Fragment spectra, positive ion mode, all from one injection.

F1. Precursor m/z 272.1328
pk 111.027 359 [C6H7S+]
pk 113.043 46 [C6H9S+]
pk 123.027 163 [C7H7S+]
pk 132.103 25
pk 141.037 999 [C7H9OS+]
ID: Tentative composition C13H22NO3S+. (p = 0.76). Eluted at 3.9 min.

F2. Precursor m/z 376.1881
pk 115.087 999 [C5H11N2O+]
pk 136.076 377 [C8H10NO+]
pk 206.118 30
pk 234.113 175 [C13H16NO3+]
pk 248.127 33
pk 359.162 24
ID: Level 4: C19H25N3O5 | [M+H]+. Eluted at 3.9 min.

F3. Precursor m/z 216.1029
pk 85.066 42 [C5H9O+]
pk 86.097 52
pk 87.101 38
pk 105.034 159 [C7H5O+]
pk 121.029 32 [C7H5O2+ loss of C6H9N]
pk 138.056 80 [C7H8NO2+ loss of C6H6]
pk 143.086 40 [C11H11+ loss of C2H3NO2]
pk 153.070 39 [C12H9+ loss of CH5NO2]
pk 155.086 60 [C12H11+ loss of CH3NO2]
pk 157.065 32 [C11H9O+ loss of C2H5NO]
pk 159.081 42 [C11H11O+ loss of C2H3NO]
pk 171.081 83 [C12H11O+ loss of CH3NO]
pk 172.112 27
pk 187.076 93 [C12H11O2+ loss of CH3N]
pk 188.108 23
pk 198.092 71 [C13H12NO+ loss of H2O]
pk 199.076 717 [C13H11O2+ loss of NH3]
pk 216.103 999 [C13H14NO2+ precursor]
ID: Ion formula C13H14NO2+; adduct and structure open. (p = 1.00). Eluted at 3.9 min.

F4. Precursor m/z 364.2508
pk 84.082 61 [C5H10N+]
pk 86.061 99 [C4H8NO+]
pk 119.086 61 [C9H11+]
pk 129.071 113 [C10H9+]
pk 131.086 60 [C10H11+]
pk 133.102 169 [C10H13+]
pk 142.078 91
pk 145.102 70 [C11H13+]
pk 155.086 90 [C12H11+]
pk 157.102 999 [C12H13+]
pk 163.073 58
pk 173.133 63 [C13H17+]
pk 175.112 94 [C12H15O+]
pk 197.133 231 [C15H17+]
pk 215.144 527 [C15H19O+]
pk 232.171 111 [C15H22NO+]
pk 233.154 64 [C15H21O2+]
pk 346.239 64 [C21H32NO3+ loss of H2O]
ID: Ion formula C21H34NO4+; adduct and structure open. (p = 0.99). Eluted at 3.6 min.

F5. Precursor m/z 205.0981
pk 94.030 42 [C5H4NO+]
pk 132.081 33
pk 133.077 57 [C8H9N2+ loss of C3H4O2]
pk 145.085 36
pk 159.092 999 [C10H11N2+ loss of CH2O2]
pk 161.060 109 [C10H9O2+ loss of CH4N2]
pk 170.066 35
pk 173.081 23
pk 187.033 42
pk 187.087 76 [C11H11N2O+ loss of H2O]
pk 205.097 387 [C11H13N2O2+ precursor]
ID: C11H13N2O2+; most likely C11H12N2O2 as [M+H]+. No structure assigned. (p = 0.79). Eluted at 3.8 min.
Chance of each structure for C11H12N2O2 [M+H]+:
2-(1H-indol-3-ylamino)propanoic acid, CC(Nc1c[nH]c2ccccc12)C(=O)O (20%)
Tryptophan, NC(Cc1c[nH]c2ccccc12)C(=O)O (9%)
Banegasine, Nc1ccccc1C1=CNC(C(=O)O)C1 (9%)
none of these (62%)

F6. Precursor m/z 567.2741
pk 130.066 999 [C9H8N+]
pk 132.081 88 [C9H10N+]
pk 153.067 24
pk 170.061 108 [C11H8NO+]
pk 284.140 819 [C16H18N3O2+]
ID: Ion formula C32H35N6O4+; adduct and structure open. (p = 1.00). Eluted at 3.6 min.

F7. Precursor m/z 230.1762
pk 98.097 202 [C6H12N+]
pk 99.081 999 [C6H11O+]
pk 114.092 57 [C6H12NO+]
pk 116.108 163 [C6H14NO+]
pk 142.087 38
pk 182.101 61
pk 212.165 54 [C12H22NO2+ loss of H2O]
pk 230.176 224 [C12H24NO3+ precursor]
ID: C12H24NO3+; most likely C12H23NO3 as [M+H]+. No structure assigned. (p = 0.94). Eluted at 3.9 min.

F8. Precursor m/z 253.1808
pk 81.071 251 [C6H9+]
pk 85.029 196 [C4H5O2+]
pk 85.066 188 [C5H9O+]
pk 93.071 274 [C7H9+]
pk 95.086 259 [C7H11+]
pk 107.086 191 [C8H11+]
pk 109.102 225 [C8H13+]
pk 117.071 207 [C9H9+]
pk 119.086 691 [C9H11+]
pk 131.086 192 [C10H11+]
pk 133.102 302 [C10H13+]
pk 135.117 429 [C10H15+]
pk 143.086 206
pk 149.133 395 [C11H17+]
pk 159.117 999 [C12H15+ loss of C3H10O3]
pk 177.128 478 [C12H17O+ loss of C3H8O2]
pk 199.149 279 [C15H19+ loss of 3 H2O]
pk 217.159 189 [C15H21O+ loss of 2 H2O]
ID: C15H25O3+; most likely C15H24O3 as [M+H]+. No structure assigned. (p = 0.80). Eluted at 3.8 min.

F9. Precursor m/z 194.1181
pk 105.071 999 [C8H9+ loss of C3H7NO2]
pk 122.097 273 [C8H12N+ loss of C3H4O2]
pk 131.086 56 [C10H11+ loss of CH5NO2]
pk 148.076 37 [C9H10NO+ loss of C2H6O]
pk 148.113 203 [C10H14N+ loss of CH2O2]
pk 176.107 52 [C11H14NO+ loss of H2O]
pk 194.118 251 [C11H16NO2+ precursor]
ID: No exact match. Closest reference: C3 1 N-Acyl 2-phenylethylamine, C=CC(=O)NCCc1ccccc1 ([M+H]+ 176.1070), shifted by +18.0106 (+H2O). That gives C11H16NO2+. Suggests water added: a hydrated form, or a less dehydrated ion of the same compound. Eluted at 3.6 min.

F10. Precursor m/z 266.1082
pk 107.086 45 [C8H11+]
pk 121.052 640 [C5H5N4+]
pk 135.081 56
pk 135.117 49
pk 149.108 48 [C9H13N2+]
pk 151.008 80 [C5H3N4S+]
pk 152.057 198 [C5H6N5O+]
pk 164.057 35
pk 165.024 45 [C6H5N4S+]
pk 180.035 999 [C6H6N5S+ loss of C5H10O]
pk 183.022 91
pk 189.114 55 [C10H13N4+ loss of CH3NOS]
pk 192.035 124 [C7H6N5S+ loss of C4H10O]
pk 198.045 456 [C6H8N5OS+ loss of C5H8]
pk 210.045 225 [C7H8N5OS+ loss of C4H8]
pk 248.097 437 [C11H14N5S+ loss of H2O]
pk 251.084 90
pk 266.108 660 [C11H16N5OS+ precursor]
ID: C11H16N5OS+; most likely C11H15N5OS as [M+H]+. No structure assigned. (p = 0.95). Eluted at 4.0 min.
Chance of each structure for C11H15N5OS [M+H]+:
CC(C)=CCNc1nc(S(C)=O)nc2nc[nH]c12 (in silico) (21%)
none of these (79%)

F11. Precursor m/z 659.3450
pk 120.081 420 [C8H10N+]
pk 141.103 462 [C7H13N2O+]
pk 169.098 451 [C8H13N2O2+]
pk 183.113 85 [C9H15N2O2+]
pk 199.109 477 [C9H15N2O3+]
pk 217.134 140 [C13H17N2O+]
pk 227.103 683 [C10H15N2O4+]
pk 229.119 255 [C10H17N2O4+]
pk 245.133 91 [C19H17+]
pk 247.130 70 [C10H19N2O5+]
pk 293.135 55
pk 298.157 79 [C17H20N3O2+]
pk 316.167 92 [C17H22N3O3+]
pk 326.171 58
pk 344.183 999 [C15H26N3O6+]
pk 374.173 43 [C19H24N3O5+]
pk 491.252 179 [C24H35N4O7+]
pk 659.343 361 [C32H47N6O9+ precursor]
ID: C32H47N6O9+; most likely C32H46N6O9 as [M+H]+. No structure assigned. (p = 0.98). Eluted at 3.5 min.
Chance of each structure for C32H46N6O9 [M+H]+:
CC(N)C(=O)N1CCCC1C(=O)NC(Cc1ccccc1)C(=O)N1CCCC1C(=O)NC(CCC(=O)O)C(=O)NC(C(=O)O)C(C)C (in silico) (23%)
none of these (77%)

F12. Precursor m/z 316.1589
pk 97.011 21
pk 99.027 36
pk 105.071 41 [C8H9+]
pk 124.022 71 [C6H6NS+]
pk 125.043 194 [C7H9S+]
pk 126.038 277 [C6H8NS+]
pk 132.102 96 [C6H14NO2+]
pk 133.065 290 [C9H9O+]
pk 149.042 41 [C9H9S+]
pk 150.092 43 [C9H12NO+]
pk 167.053 116 [C9H11OS+]
pk 184.080 27
pk 185.097 44 [C13H13O+]
pk 222.095 23
pk 240.106 999 [C12H18NO2S+ loss of C3H8O2]
pk 256.137 95 [C13H22NO2S+ loss of C2H4O2]
pk 264.160 99 [C15H22NO3+ loss of H4OS]
pk 298.149 59 [C15H24NO3S+ loss of H2O]
ID: C15H26NO4S+; most likely C15H25NO4S as [M+H]+. No structure assigned. (p = 0.83). Eluted at 3.8 min.

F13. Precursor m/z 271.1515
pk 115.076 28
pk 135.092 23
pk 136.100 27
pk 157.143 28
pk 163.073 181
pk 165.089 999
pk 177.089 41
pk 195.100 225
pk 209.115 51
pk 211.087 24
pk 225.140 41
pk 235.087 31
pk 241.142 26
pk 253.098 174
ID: Unassigned. Eluted at 3.7 min.

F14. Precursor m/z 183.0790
pk 98.985 999 [H4O4P+ loss of C6H12]
pk 127.016 387 [C2H8O4P+ loss of C4H8]
pk 155.047 123 [C4H12O4P+ loss of C2H4]
ID: C6H15O4P, seen as [M+H]+; assigned to Triethyl phosphate, CCOP(=O)(OCC)OCC. Class: Organic phosphoric acids and derivatives. (p = 0.98). Eluted at 3.9 min.
Chance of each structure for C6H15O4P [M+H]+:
Triethyl phosphate, CCOP(=O)(OCC)OCC (98%)
none of these (2%)

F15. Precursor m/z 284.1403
pk 112.051 20
pk 125.072 21 [C6H9N2O+]
pk 130.066 999 [C9H8N+ indolylmethyl (quinolinium)]
pk 132.081 66 [C9H10N+ (*Cc1c[nH]c2ccccc12)]
pk 135.081 40
pk 159.092 29 [C10H11N2+ tryptophan immonium]
pk 170.061 114 [C11H8NO+]
pk 181.087 27
pk 197.075 22
pk 198.078 45
pk 284.141 214 [C16H18N3O2+ precursor]
ID: Level 2: cyclo(L-Trp-L-Pro) | C16H17N3O2 | [M+H]+ | O=C1NC(Cc2c[nH]c3ccccc23)C(=O)N2CCCC12. Eluted at 3.7 min.

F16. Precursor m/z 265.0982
pk 99.081 14
pk 135.081 6
pk 185.072 8 [C11H9N2O+ loss of C5H4O]
pk 193.084 15
pk 206.085 105 [C14H10N2+•]
pk 207.101 53
pk 219.093 18 [C15H11N2+ loss of CH2O2]
pk 220.133 7
pk 235.087 15 [C15H11N2O+ loss of CH2O]
pk 237.103 6 [C15H13N2O+ loss of CO]
pk 247.088 90 [C16H11N2O+ loss of H2O]
pk 247.131 6
pk 248.094 5
pk 265.098 999 [C16H13N2O2+ precursor]
ID: C16H13N2O2+; most likely C16H12N2O2 as [M+H]+. No structure assigned. (p = 0.93). Eluted at 3.6 min.
Chance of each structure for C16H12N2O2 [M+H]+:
[2-(9H-pyrido[3,4-b]indol-1-yl)furan-3-yl]methanol, OCc1ccoc1-c1nccc2c1[nH]c1ccccc12 (21%)
Perlolyrine, OCc1ccc(-c2nccc3c2[nH]c2ccccc23)o1 (21%)
OCc1ccc(-c2nccc3[nH]c4ccccc4c23)o1 (6%)
none of these (52%)

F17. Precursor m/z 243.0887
pk 145.077 6
pk 170.072 5
pk 172.088 174 [C10H10N3+ loss of C2HNO2]
pk 174.103 5
pk 190.098 9
pk 198.067 30 [C11H8N3O+ loss of CH3NO]
pk 200.083 46 [C11H10N3O+ loss of HNCO]
pk 216.078 159 [C11H10N3O2+ loss of HCN]
pk 218.093 5
pk 243.089 999 [C12H11N4O2+ precursor]
ID: [M+H]+ of lumichrome (C12H10N4O2); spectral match. Cc1cc2nc3[nH]c(=O)[nH]c(=O)c3nc2cc1C. Eluted at 3.8 min.

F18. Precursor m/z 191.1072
pk 79.055 31
pk 91.055 124 [C7H7+]
pk 94.030 94
pk 105.071 260 [C8H9+ loss of C4H6O2]
pk 107.086 33
pk 117.071 147 [C9H9+ loss of C3H6O2]
pk 119.086 361 [C9H11+ loss of C3H4O2]
pk 130.078 52
pk 131.086 36
pk 133.102 33
pk 145.065 35
pk 145.102 999 [C11H13+ loss of CH2O2]
pk 147.117 183 [C11H15+ loss of CO2]
pk 163.051 211
pk 163.112 70 [C11H15O+ loss of CO]
pk 173.072 32
pk 173.096 49 [C12H13O+ loss of H2O]
pk 191.107 88 [C12H15O2+ precursor]
ID: Ion formula C12H15O2+; adduct and structure open. (p = 1.00). Eluted at 3.9 min.

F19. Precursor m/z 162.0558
pk 91.055 52 [C7H7+ loss of C2HNO2]
pk 116.050 65 [C8H6N+ loss of CH2O2]
pk 118.066 999 [C8H8N+ loss of CO2]
pk 134.061 58 [C8H8NO+ loss of CO]
pk 144.045 156 [C9H6NO+ loss of H2O]
pk 162.055 663 [C9H8NO2+ precursor]
ID: [M+H]+ of Indole-3-carboxylic acid (C9H7NO2); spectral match. O=C(O)c1c[nH]c2ccccc12. Eluted at 3.7 min.

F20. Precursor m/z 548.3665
pk 87.045 98 [C4H7O2+]
pk 89.061 999 [C4H9O2+]
pk 117.092 834 [C6H13O2+]
pk 131.071 33 [C6H11O3+]
pk 133.087 571 [C6H13O3+]
pk 161.118 248 [C8H17O3+]
pk 177.113 172 [C8H17O4+]
pk 221.140 25 [C10H21O5+]
pk 531.339 66 [C24H51O12+ loss of NH3]
pk 548.368 29 [C24H54NO12+ precursor]
ID: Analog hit: dodecaethylene glycol | OCCOCCOCCOCCOCCOCCOCCOCCOCCOCCOCCOCCO | [M+NH4]+ | delta -15.9949 | -O. That gives C24H50O12 ([M+NH4]+). The link is tentative. Eluted at 3.8 min.

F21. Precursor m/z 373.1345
pk 113.072 549 [C5H9N2O+]
pk 115.087 604 [C5H11N2O+]
pk 130.066 408 [C9H8N+]
pk 141.066 131 [C6H9N2O2+]
pk 156.048 65 [C7H10NOS+]
pk 160.022 86 [C9H6NS+]
pk 183.059 862 [C8H11N2OS+]
pk 203.065 97 [C11H11N2S+]
pk 211.054 752
pk 228.081 267
pk 231.060 148 [C12H11N2OS+]
pk 256.076 999 [C10H14N3O3S+]
pk 259.055 146 [C13H11N2O2S+]
pk 300.118 66 [C16H18N3OS+ loss of C2H3NO2]
pk 328.113 301 [C17H18N3O2S+ loss of CH3NO]
pk 345.139 123 [C17H21N4O2S+ loss of CO]
pk 356.108 106 [C18H18N3O3S+ loss of NH3]
pk 373.133 80 [C18H21N4O3S+ precursor]
ID: C18H21N4O3S+; most likely C18H20N4O3S as [M+H]+. No structure assigned. (p = 0.99). Eluted at 3.7 min.

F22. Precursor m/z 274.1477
pk 79.055 89 [C6H7+]
pk 81.071 48 [C6H9+]
pk 86.097 31
pk 87.081 35
pk 91.055 309 [C7H7+]
pk 97.011 170 [C5H5S+]
pk 99.027 633 [C5H7S+]
pk 101.043 180 [C5H9S+]
pk 109.066 53 [C7H9O+]
pk 113.043 193 [C6H9S+]
pk 123.081 31
pk 125.043 999 [C7H9S+]
pk 143.053 935 [C7H11OS+]
pk 144.081 58 [C10H10N+]
pk 160.080 71 [C7H14NOS+]
pk 180.012 45
pk 256.135 33
pk 274.146 302 [C13H24NO3S+ precursor]
ID: Ion formula C13H24NO3S+; adduct and structure open. (p = 0.94). Eluted at 3.8 min.

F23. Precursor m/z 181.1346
pk 93.071 8
pk 107.086 19 [C8H11+ loss of C2H6N2O]
pk 111.092 16 [C6H11N2+ loss of C4H6O]
pk 113.060 7
pk 121.102 30 [C9H13+ loss of CH4N2O]
pk 123.081 77 [C8H11O+ loss of C2H6N2]
pk 125.072 101 [C6H9N2O+ loss of C4H8]
pk 135.117 9
pk 138.079 100 [C7H10N2O+•]
pk 139.052 9
pk 139.087 289 [C7H11N2O+ loss of C3H6]
pk 151.073 8
pk 153.103 14 [C8H13N2O+ loss of C2H4]
pk 153.139 11
pk 163.124 16 [C10H15N2+ loss of H2O]
pk 181.134 999 [C10H17N2O+ precursor]
ID: Ion formula C10H17N2O+; adduct and structure open. (p = 0.96). Eluted at 3.7 min.

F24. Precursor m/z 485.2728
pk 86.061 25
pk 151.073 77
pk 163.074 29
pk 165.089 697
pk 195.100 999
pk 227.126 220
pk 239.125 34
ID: No annotation. Eluted at 3.6 min.

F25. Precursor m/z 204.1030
pk 86.061 26 [C4H8NO+]
pk 91.055 27 [C7H7+]
pk 98.061 28 [C5H8NO+]
pk 103.055 16
pk 117.071 19 [C9H9+ loss of C3H5NO2]
pk 119.050 16
pk 136.062 64
pk 144.045 17
pk 144.081 280 [C10H10N+ loss of C2H4O2]
pk 148.062 20
pk 159.081 35 [C11H11O+ loss of CH3NO]
pk 160.052 23
pk 161.060 42 [C10H9O2+ loss of C2H5N]
pk 172.076 201 [C11H10NO+ loss of CH4O]
pk 176.108 19 [C11H14NO+ loss of CO]
pk 186.092 23 [C12H12NO+ loss of H2O]
pk 187.076 454 [C12H11O2+ loss of NH3]
pk 204.103 999 [C12H14NO2+ precursor]
ID: Ion formula C12H14NO2+; adduct and structure open. This ion alone may not settle the call. (p = 0.90). Eluted at 3.8 min.

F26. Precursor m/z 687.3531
pk 217.082 54 [C7H10N6NaO+]
pk 249.108 30
pk 261.108 23
pk 263.124 40
pk 293.134 999
pk 325.161 195
pk 355.171 383
ID: C24H48N12NaO10+; most likely C12H24N6O5 as [2M+Na]+. No structure assigned. This ion alone may not settle the call. (p = 0.91). Eluted at 3.9 min.

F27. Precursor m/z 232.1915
pk 83.086 70 [C6H11+]
pk 86.061 999 [C4H8NO+]
pk 97.066 23
pk 100.113 109 [C6H14N+]
pk 101.061 146 [C5H9O2+]
pk 118.087 48 [C5H12NO2+]
pk 118.123 241 [C6H16NO+]
pk 126.092 46 [C7H12NO+]
pk 182.101 26
pk 182.118 33
pk 196.170 21
pk 214.181 133 [C12H24NO2+ loss of H2O]
pk 232.191 174 [C12H26NO3+ precursor]
ID: Tentative composition C12H26NO3+. (p = 0.88). Eluted at 3.6 min.

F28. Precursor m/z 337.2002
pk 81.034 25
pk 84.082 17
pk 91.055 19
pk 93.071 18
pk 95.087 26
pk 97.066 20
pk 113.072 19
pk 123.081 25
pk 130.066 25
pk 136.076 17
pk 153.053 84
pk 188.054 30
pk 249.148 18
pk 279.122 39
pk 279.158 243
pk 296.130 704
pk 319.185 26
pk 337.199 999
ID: No annotation. Eluted at 3.7 min.

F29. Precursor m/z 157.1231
pk 75.045 72 [C3H7O2+ loss of C6H10]
pk 79.055 61 [C6H7+ loss of C3H10O2]
pk 81.071 592 [C6H9+ loss of C3H8O2]
pk 83.050 27
pk 83.086 22
pk 85.066 244 [C5H9O+ loss of C4H8O]
pk 93.071 115 [C7H9+ loss of C2H8O2]
pk 95.086 999 [C7H11+ loss of C2H6O2]
pk 97.066 45 [C6H9O+ loss of C3H8O]
pk 97.102 108 [C7H13+ loss of C2H4O2]
pk 99.081 469 [C6H11O+ loss of C3H6O]
pk 121.102 182 [C9H13+ loss of 2 H2O]
pk 139.112 980 [C9H15O+ loss of H2O]
pk 157.123 21 [C9H17O2+ precursor]
ID: C9H17O2+; most likely C9H16O2 as [M+H]+. No structure assigned. Class: Lactones. (p = 0.97). Eluted at 3.9 min.
Chance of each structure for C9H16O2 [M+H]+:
Delta-nonalactone, CCCCC1CCCC(=O)O1 (31%)
-Nonanolactone, CCCCCC1CCC(=O)O1 (10%)
3-Methyl-4-octanolide, CCCCC1OC(=O)CC1C (3%)
none of these (56%)

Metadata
The study covers: Epicoccum, Bacillus
Mass spectrometer: Q Exactive
Preparation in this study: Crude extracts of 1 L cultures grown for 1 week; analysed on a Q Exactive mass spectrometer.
Run details: time: 1 week; material: crude extract of culture
Study: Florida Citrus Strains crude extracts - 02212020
